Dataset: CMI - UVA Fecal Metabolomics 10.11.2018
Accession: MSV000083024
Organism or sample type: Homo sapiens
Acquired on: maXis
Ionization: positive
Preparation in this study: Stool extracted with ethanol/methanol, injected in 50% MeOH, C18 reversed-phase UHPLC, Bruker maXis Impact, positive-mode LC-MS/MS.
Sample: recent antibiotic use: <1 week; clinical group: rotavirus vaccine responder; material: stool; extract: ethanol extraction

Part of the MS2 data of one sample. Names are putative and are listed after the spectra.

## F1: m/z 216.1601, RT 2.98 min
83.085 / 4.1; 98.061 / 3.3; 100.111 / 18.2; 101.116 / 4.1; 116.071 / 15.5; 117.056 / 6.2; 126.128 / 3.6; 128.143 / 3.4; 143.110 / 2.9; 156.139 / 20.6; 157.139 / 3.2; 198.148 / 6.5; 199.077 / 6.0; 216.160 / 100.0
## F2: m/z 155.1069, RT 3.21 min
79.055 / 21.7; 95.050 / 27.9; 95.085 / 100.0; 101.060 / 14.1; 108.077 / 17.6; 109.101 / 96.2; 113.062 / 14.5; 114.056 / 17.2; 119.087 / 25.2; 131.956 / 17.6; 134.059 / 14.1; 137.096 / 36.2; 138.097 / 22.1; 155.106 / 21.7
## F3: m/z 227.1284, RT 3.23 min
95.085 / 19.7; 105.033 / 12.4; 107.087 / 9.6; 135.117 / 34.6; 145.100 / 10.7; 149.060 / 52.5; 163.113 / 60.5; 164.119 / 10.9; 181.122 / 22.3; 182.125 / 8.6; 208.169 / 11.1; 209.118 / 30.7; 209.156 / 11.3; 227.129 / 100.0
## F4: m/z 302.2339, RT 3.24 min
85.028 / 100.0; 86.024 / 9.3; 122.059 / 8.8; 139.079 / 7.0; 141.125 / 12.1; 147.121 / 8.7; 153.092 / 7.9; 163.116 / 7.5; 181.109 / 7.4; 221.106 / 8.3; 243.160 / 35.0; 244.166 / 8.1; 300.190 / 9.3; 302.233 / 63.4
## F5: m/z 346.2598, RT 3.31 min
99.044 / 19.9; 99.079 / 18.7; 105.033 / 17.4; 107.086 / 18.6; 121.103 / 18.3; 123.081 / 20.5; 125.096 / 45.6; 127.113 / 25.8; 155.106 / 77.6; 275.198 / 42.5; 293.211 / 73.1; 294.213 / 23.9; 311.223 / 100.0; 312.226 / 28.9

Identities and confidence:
F1 (216.1601): Ion C11H22NO3+, likely [M+H]+ of C11H21NO3; structure open.
F2 (155.1069): Ion formula C9H15O2+; adduct and structure open. Class: Lactones.
Possible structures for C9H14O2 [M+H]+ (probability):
- Octahydrocoumarin, trans-(-)-, O=C1CCC2CCCCC2O1 (0.20)
- 5-pentyl-3H-furan-2-one, CCCCCC1=CCC(=O)O1 (0.08)
- 4-methyl-2-propyl-2,5-dihydropyran-6-one, CCCC1C=C(C)CC(=O)O1 (0.04)
- 5-[(Z)-pent-2-enyl]oxolan-2-one, CCC=CCC1CCC(=O)O1 (0.03)
- something else (0.65)
F3 (227.1284): Ion C12H19O4+, likely [M+H]+ of C12H18O4; structure open.
F4 (302.2339): Ion formula C16H32NO4+; adduct and structure open. Class: Fatty Acyls.
F5 (346.2598): Ion C18H36NO5+, likely [M+NH4]+ of C18H32O5; structure open.
